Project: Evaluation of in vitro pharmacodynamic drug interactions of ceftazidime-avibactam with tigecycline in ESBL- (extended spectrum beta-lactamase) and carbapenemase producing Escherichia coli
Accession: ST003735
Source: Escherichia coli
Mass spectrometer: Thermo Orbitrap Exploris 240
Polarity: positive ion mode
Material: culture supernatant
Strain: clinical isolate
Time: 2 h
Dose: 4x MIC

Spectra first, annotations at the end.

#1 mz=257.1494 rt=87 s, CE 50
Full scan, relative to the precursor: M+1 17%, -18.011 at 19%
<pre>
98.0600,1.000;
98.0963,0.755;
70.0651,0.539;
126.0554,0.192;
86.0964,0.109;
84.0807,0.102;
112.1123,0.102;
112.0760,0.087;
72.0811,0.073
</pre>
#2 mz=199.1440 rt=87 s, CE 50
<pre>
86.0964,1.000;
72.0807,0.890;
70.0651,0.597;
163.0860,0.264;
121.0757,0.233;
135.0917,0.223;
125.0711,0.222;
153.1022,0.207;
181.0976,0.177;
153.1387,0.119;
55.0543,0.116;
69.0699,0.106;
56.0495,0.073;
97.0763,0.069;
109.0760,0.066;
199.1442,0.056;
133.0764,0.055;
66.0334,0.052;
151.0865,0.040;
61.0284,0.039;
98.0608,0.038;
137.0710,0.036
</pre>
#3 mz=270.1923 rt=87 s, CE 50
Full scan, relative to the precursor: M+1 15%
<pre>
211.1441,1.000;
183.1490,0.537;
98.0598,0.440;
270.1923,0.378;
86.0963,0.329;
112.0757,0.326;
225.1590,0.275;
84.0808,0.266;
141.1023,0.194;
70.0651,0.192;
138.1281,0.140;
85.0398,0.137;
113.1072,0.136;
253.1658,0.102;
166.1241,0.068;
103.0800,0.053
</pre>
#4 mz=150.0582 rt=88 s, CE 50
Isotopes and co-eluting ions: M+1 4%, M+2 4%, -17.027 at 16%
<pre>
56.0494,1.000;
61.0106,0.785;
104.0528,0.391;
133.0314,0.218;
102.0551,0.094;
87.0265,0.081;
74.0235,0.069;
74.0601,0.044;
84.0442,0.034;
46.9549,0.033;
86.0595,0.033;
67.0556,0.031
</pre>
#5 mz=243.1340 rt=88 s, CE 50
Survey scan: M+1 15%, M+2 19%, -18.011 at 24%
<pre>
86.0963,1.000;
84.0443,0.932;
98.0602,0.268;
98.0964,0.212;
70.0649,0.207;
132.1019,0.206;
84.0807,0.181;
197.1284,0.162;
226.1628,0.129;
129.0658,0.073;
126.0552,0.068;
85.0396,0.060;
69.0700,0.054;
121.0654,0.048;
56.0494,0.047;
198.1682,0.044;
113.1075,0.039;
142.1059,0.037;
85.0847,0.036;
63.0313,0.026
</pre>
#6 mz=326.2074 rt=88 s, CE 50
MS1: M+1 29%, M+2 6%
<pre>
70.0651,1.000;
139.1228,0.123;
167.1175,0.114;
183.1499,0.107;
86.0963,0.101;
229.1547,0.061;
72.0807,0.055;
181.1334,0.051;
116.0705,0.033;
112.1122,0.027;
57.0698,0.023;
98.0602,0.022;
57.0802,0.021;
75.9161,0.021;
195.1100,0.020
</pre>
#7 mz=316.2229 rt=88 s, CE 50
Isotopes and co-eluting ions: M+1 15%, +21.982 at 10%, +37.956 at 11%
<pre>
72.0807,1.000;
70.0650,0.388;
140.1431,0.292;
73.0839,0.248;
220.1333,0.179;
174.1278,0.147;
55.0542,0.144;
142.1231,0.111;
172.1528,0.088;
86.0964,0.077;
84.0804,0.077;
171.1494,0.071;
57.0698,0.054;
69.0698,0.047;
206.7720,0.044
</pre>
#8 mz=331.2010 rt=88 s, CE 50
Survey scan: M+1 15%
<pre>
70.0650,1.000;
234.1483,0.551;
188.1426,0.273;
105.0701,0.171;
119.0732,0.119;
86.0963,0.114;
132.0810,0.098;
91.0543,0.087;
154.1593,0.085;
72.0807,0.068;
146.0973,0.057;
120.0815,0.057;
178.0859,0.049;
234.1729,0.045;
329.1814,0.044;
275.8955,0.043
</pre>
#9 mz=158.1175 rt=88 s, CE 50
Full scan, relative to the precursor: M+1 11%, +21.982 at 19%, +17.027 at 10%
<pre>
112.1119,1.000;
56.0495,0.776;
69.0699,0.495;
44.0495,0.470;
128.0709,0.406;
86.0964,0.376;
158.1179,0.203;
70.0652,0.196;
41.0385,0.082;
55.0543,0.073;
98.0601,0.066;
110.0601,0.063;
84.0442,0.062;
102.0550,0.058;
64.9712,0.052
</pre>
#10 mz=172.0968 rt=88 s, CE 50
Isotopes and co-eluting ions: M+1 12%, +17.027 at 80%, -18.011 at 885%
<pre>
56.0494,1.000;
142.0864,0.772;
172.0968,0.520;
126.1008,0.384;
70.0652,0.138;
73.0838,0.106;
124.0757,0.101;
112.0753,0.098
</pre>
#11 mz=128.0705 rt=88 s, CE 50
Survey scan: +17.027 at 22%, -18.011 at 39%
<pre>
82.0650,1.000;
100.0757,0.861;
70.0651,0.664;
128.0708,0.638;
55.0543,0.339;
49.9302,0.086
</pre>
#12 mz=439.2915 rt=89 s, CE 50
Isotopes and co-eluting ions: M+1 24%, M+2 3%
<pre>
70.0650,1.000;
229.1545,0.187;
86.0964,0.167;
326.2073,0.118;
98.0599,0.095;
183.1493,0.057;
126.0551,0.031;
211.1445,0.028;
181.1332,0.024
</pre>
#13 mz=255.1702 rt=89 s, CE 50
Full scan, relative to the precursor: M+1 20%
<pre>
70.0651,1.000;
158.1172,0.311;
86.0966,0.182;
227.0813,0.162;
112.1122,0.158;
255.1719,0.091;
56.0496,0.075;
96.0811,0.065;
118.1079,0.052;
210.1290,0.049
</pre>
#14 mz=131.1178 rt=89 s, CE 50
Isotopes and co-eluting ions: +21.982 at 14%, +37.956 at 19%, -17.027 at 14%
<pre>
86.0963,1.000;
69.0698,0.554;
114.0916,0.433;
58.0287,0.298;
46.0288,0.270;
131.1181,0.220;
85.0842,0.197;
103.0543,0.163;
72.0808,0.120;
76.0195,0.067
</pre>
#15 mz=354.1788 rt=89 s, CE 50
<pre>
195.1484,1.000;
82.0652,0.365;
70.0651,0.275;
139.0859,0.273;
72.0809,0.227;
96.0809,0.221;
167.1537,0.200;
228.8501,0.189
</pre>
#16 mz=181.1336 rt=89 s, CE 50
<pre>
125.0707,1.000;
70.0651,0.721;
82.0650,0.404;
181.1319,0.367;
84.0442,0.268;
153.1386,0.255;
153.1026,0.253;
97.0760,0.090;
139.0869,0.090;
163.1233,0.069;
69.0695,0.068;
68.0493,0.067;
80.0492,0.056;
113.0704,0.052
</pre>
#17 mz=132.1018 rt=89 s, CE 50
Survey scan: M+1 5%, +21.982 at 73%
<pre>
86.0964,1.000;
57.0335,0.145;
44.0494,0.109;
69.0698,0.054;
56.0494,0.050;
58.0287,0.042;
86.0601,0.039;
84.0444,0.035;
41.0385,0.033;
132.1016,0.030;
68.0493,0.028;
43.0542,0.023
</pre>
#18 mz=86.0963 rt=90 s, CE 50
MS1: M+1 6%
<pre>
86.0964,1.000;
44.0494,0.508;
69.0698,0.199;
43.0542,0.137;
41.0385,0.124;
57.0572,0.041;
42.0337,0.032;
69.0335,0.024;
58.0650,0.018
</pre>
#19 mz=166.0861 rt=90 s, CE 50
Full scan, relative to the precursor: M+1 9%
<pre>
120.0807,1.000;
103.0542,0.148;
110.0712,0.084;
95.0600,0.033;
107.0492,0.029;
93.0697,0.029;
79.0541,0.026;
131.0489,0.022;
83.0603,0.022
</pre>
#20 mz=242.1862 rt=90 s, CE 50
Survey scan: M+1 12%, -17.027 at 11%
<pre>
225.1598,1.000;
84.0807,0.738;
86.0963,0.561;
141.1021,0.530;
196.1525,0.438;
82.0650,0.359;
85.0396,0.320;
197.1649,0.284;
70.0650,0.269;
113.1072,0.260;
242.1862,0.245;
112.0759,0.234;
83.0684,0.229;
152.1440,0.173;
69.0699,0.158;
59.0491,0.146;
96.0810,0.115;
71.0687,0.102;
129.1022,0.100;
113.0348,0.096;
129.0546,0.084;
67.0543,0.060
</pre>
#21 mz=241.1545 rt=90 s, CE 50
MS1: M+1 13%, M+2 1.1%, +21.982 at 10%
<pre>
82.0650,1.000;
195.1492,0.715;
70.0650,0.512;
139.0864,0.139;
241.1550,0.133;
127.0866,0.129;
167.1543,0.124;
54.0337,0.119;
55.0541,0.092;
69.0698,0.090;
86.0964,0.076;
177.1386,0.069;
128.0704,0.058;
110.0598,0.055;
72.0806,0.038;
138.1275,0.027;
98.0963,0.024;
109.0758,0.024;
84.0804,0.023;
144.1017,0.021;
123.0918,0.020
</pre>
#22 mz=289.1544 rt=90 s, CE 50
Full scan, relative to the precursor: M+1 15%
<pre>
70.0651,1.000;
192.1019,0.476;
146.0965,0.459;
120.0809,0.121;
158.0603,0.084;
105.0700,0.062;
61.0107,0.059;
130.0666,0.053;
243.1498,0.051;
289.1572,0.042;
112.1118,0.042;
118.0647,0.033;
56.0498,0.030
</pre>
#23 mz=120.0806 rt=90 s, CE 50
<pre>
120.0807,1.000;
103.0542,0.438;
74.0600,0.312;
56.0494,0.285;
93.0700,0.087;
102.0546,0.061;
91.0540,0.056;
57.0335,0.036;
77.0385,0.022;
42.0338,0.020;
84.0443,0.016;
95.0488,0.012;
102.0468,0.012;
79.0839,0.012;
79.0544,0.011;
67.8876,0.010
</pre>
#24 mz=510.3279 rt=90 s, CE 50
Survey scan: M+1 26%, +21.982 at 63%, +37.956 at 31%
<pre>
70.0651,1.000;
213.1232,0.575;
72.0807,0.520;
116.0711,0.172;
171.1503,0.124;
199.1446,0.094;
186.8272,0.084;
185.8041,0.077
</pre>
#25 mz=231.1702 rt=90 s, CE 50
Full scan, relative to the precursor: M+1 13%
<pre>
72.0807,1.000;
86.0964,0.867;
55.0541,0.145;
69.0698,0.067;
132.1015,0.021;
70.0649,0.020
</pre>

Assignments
1 (257.1494): Ion formula C12H21N2O4+; adduct and structure open. Estimated probability 0.90.
Fragment ions: 70.0651: C4H8N+; 72.0811: C4H10N+; 84.0807: C5H10N+; 86.0964: C5H12N+; 98.0600: C5H8NO+; 98.0963: C6H12N+; 112.0760: C6H10NO+; 112.1123: C7H14N+; 126.0554: C6H8NO2+
Ranked candidates for C12H20N2O4 [M+H]+: CCC(C)C(NC(=O)C1CCCN1C=O)C(=O)O (in silico) (6%); CC(C)CC(NC(=O)C1CCCN1C=O)C(=O)O (in silico) (4%); none of these (90%)
2 (199.1440): Ion formula C10H19N2O2+; adduct and structure open. Estimated probability 1.00.
Fragment ions: 55.0543: C4H7+; 56.0495: C3H6N+; 66.0334: C4H4N+; 69.0699: C5H9+; 70.0651: C4H8N+; 72.0807: C4H10N+; 86.0964: C5H12N+; 97.0763: C5H9N2+; 109.0760: C6H9N2+ (C4H10O2 lost); 121.0757: C7H9N2+ (C3H10O2 lost); 125.0711: C6H9N2O+ (C4H10O lost); 133.0764: C8H9N2+ (C2H10O2 lost); 135.0917: C8H11N2+ (C2H8O2 lost); 151.0865: C8H11N2O+ (C2H8O lost); 153.1022: C8H13N2O+ (C2H6O lost); 153.1387: C9H17N2+ (CH2O2 lost); 199.1442: precursor
Ranked candidates for C10H18N2O2 [M+H]+: 3,6-Diisopropylpiperazine-2,5-dione, CC(C)C1NC(=O)C(C(C)C)NC1=O (22%); 3-propan-2-yl-6-propylpiperazine-2,5-dione, CCCC1NC(=O)C(C(C)C)NC1=O (14%); none of these (64%)
3 (270.1923): C12H24N5O2+; most likely C12H23N5O2 as [M+H]+. No structure assigned. Likely class: Carboxylic acids and derivatives.
Fragment ions: 70.0651: C4H8N+; 84.0808: C5H10N+; 85.0398: C3H5N2O+; 86.0963: C5H12N+; 98.0598: C5H8NO+; 112.0757: C6H10NO+; 113.1072: C6H13N2+; 138.1281: C9H16N+; 141.1023: C7H13N2O+; 183.1490: C10H19N2O+ (C2H5N3O lost); 211.1441: C11H19N2O2+ (CH5N3 lost); 253.1658: C12H21N4O2+ (NH3 lost); 270.1923: precursor
Ranked candidates for C12H23N5O2 [M+H]+: cyclo(L-Leu-Arg), CC(C)CC1NC(=O)C(CCCNC(=N)N)NC1=O (44%); CCC(C)C1NC(=O)C(CCCNC(=N)N)NC1=O (in silico) (7%); none of these (49%)
4 (150.0582): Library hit: Methionine; C5H11NO2S; [M+H]+; CSCCC(N)C(=O)O.
Fragment ions: 56.0494: C3H6N+ (C2H6O2S lost); 61.0106: C2H5S+ (C3H7NO2 lost); 74.0235: C2H4NO2+ (C3H8S lost); 74.0601: C3H8NO+ (C2H4OS lost); 84.0442: C4H6NO+ (CH6OS lost); 87.0265: C4H7S+ (CH5NO2 lost); 102.0551: C4H8NO2+ (CH4S lost); 104.0528: C4H10NS+ (CH2O2 lost); 133.0314: C5H9O2S+ (NH3 lost)
5 (243.1340): Ion formula C11H19N2O4+; adduct and structure open. Likely class: Carboxylic acids and derivatives.
Fragment ions: 56.0494: C3H6N+; 69.0700: C5H9+; 70.0649: C4H8N+; 84.0443: C4H6NO+; 84.0807: C5H10N+; 85.0396: C3H5N2O+; 86.0963: C5H12N+; 98.0602: C5H8NO+; 98.0964: C6H12N+; 121.0654: C8H9O+; 126.0552: C6H8NO2+; 129.0658: C5H9N2O2+; 132.1019: C6H14NO2+; 197.1284: C10H17N2O2+ (CH2O2 lost)
6 (326.2074): C16H28N3O4+; most likely C16H27N3O4 as [M+H]+. No structure assigned.
Fragment ions: 70.0651: C4H8N+; 72.0807: C4H10N+; 86.0963: C5H12N+; 139.1228: C8H15N2+; 167.1175: C9H15N2O+; 181.1334: C10H17N2O+; 183.1499: C10H19N2O+; 229.1547: C11H21N2O3+ (C5H7NO lost)
Ranked candidates for C16H27N3O4 [M+H]+: Pro-Ile-Pro, CCC(C)C(NC(=O)C1CCCN1)C(=O)N1CCCC1C(=O)O (15%); Ile-Pro-Pro, CCC(C)C(N)C(=O)N1CCCC1C(=O)N1CCCC1C(=O)O (8%); Pro-Leu-Pro, CC(C)CC(NC(=O)C1CCCN1)C(=O)N1CCCC1C(=O)O (7%); none of these (70%)
7 (316.2229): C15H30N3O4+; most likely C15H29N3O4 as [M+H]+. No structure assigned.
Fragment ions: 55.0542: C4H7+; 57.0698: C4H9+; 69.0698: C5H9+; 70.0650: C4H8N+; 72.0807: C4H10N+; 84.0804: C5H10N+; 86.0964: C5H12N+; 140.1431: C9H18N+; 142.1231: C8H16NO+; 171.1494: C9H19N2O+; 174.1278: C12H16N+; 220.1333: C13H18NO2+ (C2H12N2O2 lost)
Ranked candidates for C15H29N3O4 [M+H]+: CC(C)C(N)C(=O)NC(C(=O)NC(C(=O)O)C(C)C)C(C)C (46%); none of these (54%)
8 (331.2010): Ion formula C19H27N2O3+; adduct and structure open.
Fragment ions: 70.0650: C4H8N+; 72.0807: C4H10N+; 86.0963: C5H12N+; 91.0543: C7H7+; 105.0701: C8H9+; 119.0732: C8H9N+•; 120.0815: C8H10N+; 132.0810: C9H10N+; 146.0973: C10H12N+; 154.1593: C10H20N+; 178.0859: C10H12NO2+; 188.1426: C13H18N+; 234.1483: C14H20NO2+ (C5H7NO lost)
9 (158.1175): Ion formula C8H16NO2+; adduct and structure open.
Fragment ions: 41.0385: C3H5+; 44.0495: C2H6N+; 55.0543: C4H7+; 56.0495: C3H6N+; 69.0699: C5H9+ (C3H7NO2 lost); 70.0652: C4H8N+ (C4H8O2 lost); 84.0442: C4H6NO+ (C4H10O lost); 86.0964: C5H12N+ (C3H4O2 lost); 98.0601: C5H8NO+ (C3H8O lost); 102.0550: C4H8NO2+ (C4H8 lost); 110.0601: C6H8NO+ (C2H8O lost); 112.1119: C7H14N+ (CH2O2 lost); 128.0709: C6H10NO2+ (C2H6 lost); 158.1179: precursor
10 (172.0968): Ion formula C8H14NO3+; adduct and structure open. Estimated probability 1.00.
Fragment ions: 56.0494: C3H6N+; 70.0652: C4H8N+; 112.0753: C6H10NO+ (C2H4O2 lost); 124.0757: C7H10NO+ (CH4O2 lost); 142.0864: C7H12NO2+ (CH2O lost); 172.0968: precursor
11 (128.0705): Ion formula C6H10NO2+; adduct and structure open. May be an in-source fragment.
Fragment ions: 55.0543: C4H7+ (C2H3NO2 lost); 70.0651: C4H8N+ (C2H2O2 lost); 82.0650: C5H8N+ (CH2O2 lost); 100.0757: C5H10NO+ (CO lost); 128.0708: precursor
12 (439.2915): C22H39N4O5+; most likely C22H38N4O5 as [M+H]+. No structure assigned. Likely class: Polypeptides. Estimated probability 0.99.
Fragment ions: 70.0650: C4H8N+; 86.0964: C5H12N+; 98.0599: C5H8NO+; 183.1493: C10H19N2O+; 229.1545: C11H21N2O3+; 326.2073: C16H28N3O4+
Ranked candidates for C22H38N4O5 [M+H]+: CC(C)CC(N)C(=O)N1CCCC1C(=O)N1CCCC1C(=O)NC(CC(C)C)C(=O)O (4%); CCC(C)C(NC(=O)C1CCCN1C(=O)C1CCCN1C(=O)C(N)CC(C)C)C(=O)O (in silico) (4%); CCC(C)C(N)C(=O)N1CCCC1C(=O)N1CCCC1C(=O)NC(C(=O)O)C(C)CC (in silico) (3%); CCC(C)C(N)C(=O)N1CCCC1C(=O)N1CCCC1C(=O)NC(CC(C)C)C(=O)O (in silico) (3%); none of these (86%)
13 (255.1702): C13H23N2O3+; most likely C13H22N2O3 as [M+H]+. No structure assigned. Estimated probability 0.76.
Fragment ions: 56.0496: C3H6N+; 70.0651: C4H8N+; 86.0966: C5H12N+; 96.0811: C6H10N+; 112.1122: C7H14N+; 158.1172: C8H16NO2+ (C5H7NO lost); 255.1719: precursor
14 (131.1178): C6H15N2O+; most likely C6H14N2O as [M+H]+. No structure assigned.
Fragment ions: 46.0288: CH4NO+ (C5H11N lost); 58.0287: C2H4NO+ (C4H11N lost); 69.0698: C5H9+ (CH6N2O lost); 72.0808: C4H10N+ (C2H5NO lost); 86.0963: C5H12N+ (CH3NO lost); 114.0916: C6H12NO+ (NH3 lost); 131.1181: precursor
Ranked candidates for C6H14N2O [M+H]+: N-(5-aminopentyl)formamide, NCCCCCNC=O (45%); none of these (55%)
15 (354.1788): C15H29KN3O4+; most likely C15H29N3O4 as [M+K]+. No structure assigned. This ion alone may not settle the call. Estimated probability 0.92.
Fragment ions: 70.0651: C4H8N+; 72.0809: C4H10N+; 82.0652: C5H8N+; 96.0809: C6H10N+; 139.0859: C7H11N2O+; 167.1537: C10H19N2+; 195.1484: C11H19N2O+
16 (181.1336): Ion formula C10H17N2O+; adduct and structure open. May be an in-source fragment.
Fragment ions: 68.0493: C4H6N+; 69.0695: C5H9+; 70.0651: C4H8N+; 80.0492: C5H6N+; 82.0650: C5H8N+ (C5H9NO lost); 84.0442: C4H6NO+ (C6H11N lost); 97.0760: C5H9N2+ (C5H8O lost); 113.0704: C5H9N2O+ (C5H8 lost); 125.0707: C6H9N2O+ (C4H8 lost); 139.0869: C7H11N2O+ (C3H6 lost); 153.1026: C8H13N2O+ (C2H4 lost); 153.1386: C9H17N2+ (CO lost); 163.1233: C10H15N2+ (H2O lost); 181.1319: precursor
17 (132.1018): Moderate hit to Leucine, CC(C)CC(N)C(=O)O; C6H13NO2 as [M+H]+. The formula is firmer than the structure. The isomer Norleucine (CCCCC(N)C(=O)O) fits about as well.
Fragment ions: 41.0385: C3H5+ (C3H9NO2 lost); 43.0542: C3H7+ (C3H7NO2 lost); 44.0494: C2H6N+ (C4H8O2 lost); 69.0698: C5H9+ (CH5NO2 lost); 86.0964: C5H12N+ (CH2O2 lost); 132.1016: precursor
18 (86.0963): Ion formula C5H12N+; adduct and structure open. May be an in-source fragment.
Fragment ions: 41.0385: C3H5+ (C2H7N lost); 42.0337: C2H4N+ (C3H8 lost); 43.0542: C3H7+ (C2H5N lost); 44.0494: C2H6N+ (C3H6 lost); 69.0698: C5H9+ (NH3 lost); 86.0964: precursor
19 (166.0861): Ion formula C9H12NO2+; adduct and structure open. May be an in-source fragment.
Fragment ions: 103.0542: C8H7+ (CH5NO2 lost); 120.0807: C8H10N+ (CH2O2 lost)
20 (242.1862): C12H24N3O2+; most likely C12H23N3O2 as [M+H]+. No structure assigned.
Fragment ions: 59.0491: C3H7O+; 67.0543: C5H7+; 69.0699: C5H9+; 70.0650: C4H8N+; 82.0650: C5H8N+; 84.0807: C5H10N+; 85.0396: C3H5N2O+; 86.0963: C5H12N+; 96.0810: C6H10N+; 112.0759: C6H10NO+; 113.0348: C4H5N2O2+; 113.1072: C6H13N2+; 129.1022: C6H13N2O+; 141.1021: C7H13N2O+; 152.1440: C10H18N+ (C2H6N2O2 lost); 197.1649: C11H21N2O+ (CH3NO lost); 225.1598: C12H21N2O2+ (NH3 lost); 242.1862: precursor
Ranked candidates for C12H23N3O2 [M+H]+: 3-(4-aminobutyl)-6-(2-methylpropyl)piperazine-2,5-dione, CC(C)CC1NC(=O)C(CCCCN)NC1=O (34%); 3-(4-aminobutyl)-6-[(2S)-butan-2-yl]piperazine-2,5-dione, CCC(C)C1NC(=O)C(CCCCN)NC1=O (in silico) (12%); none of these (54%)
21 (241.1545): C12H21N2O3+; most likely C12H20N2O3 as [M+H]+. No structure assigned. Likely class: Carboxylic acids and derivatives.
Fragment ions: 54.0337: C3H4N+; 55.0541: C4H7+; 69.0698: C5H9+; 70.0650: C4H8N+; 82.0650: C5H8N+; 86.0964: C5H12N+; 110.0598: C6H8NO+; 127.0866: C6H11N2O+; 128.0704: C6H10NO2+; 139.0864: C7H11N2O+; 167.1543: C10H19N2+ (C2H2O3 lost); 177.1386: C11H17N2+ (CH2O2 + H2O lost); 195.1492: C11H19N2O+ (CH2O2 lost); 241.1550: precursor
Ranked candidates for C12H20N2O3 [M+H]+: CCC(C)C(NC(=O)C1=NCCCC1)C(=O)O (in silico) (11%); CC(C)CC(NC(=O)C1=NCCCC1)C(=O)O (in silico) (3%); none of these (86%)
22 (289.1544): C16H21N2O3+; most likely C16H20N2O3 as [M+H]+. No structure assigned.
Fragment ions: 70.0651: C4H8N+; 105.0700: C8H9+; 112.1118: C7H14N+; 120.0809: C8H10N+; 146.0965: C10H12N+; 158.0603: C10H8NO+; 192.1019: C11H14NO2+ (C5H7NO lost); 243.1498: C15H19N2O+ (CH2O2 lost); 289.1572: precursor
23 (120.0806): Ion formula C8H10N+; adduct and structure open. Estimated probability 1.00.
Fragment ions: 42.0338: C2H4N+ (C6H6 lost); 56.0494: C3H6N+ (C5H4 lost); 77.0385: C6H5+ (C2H5N lost); 91.0540: C7H7+ (CH3N lost); 93.0700: C7H9+ (HCN lost); 103.0542: C8H7+ (NH3 lost); 120.0807: precursor
24 (510.3279): Ion formula C25H44N5O6+; adduct and structure open.
Fragment ions: 70.0651: C4H8N+; 72.0807: C4H10N+; 116.0711: C5H10NO2+; 199.1446: C10H19N2O2+; 213.1232: C10H17N2O3+
25 (231.1702): [M+H]+, C11H22N2O3, CCC(C)C(NC(=O)C(N)C(C)C)C(=O)O, ValylIsoleucine [level 2] A positional isomer or stereoisomer could give the same spectrum.
Fragment ions: 55.0541: C4H7+; 70.0649: C4H8N+; 72.0807: C4H10N+; 86.0964: C5H12N+; 132.1015: C6H14NO2+ (C5H9NO lost)
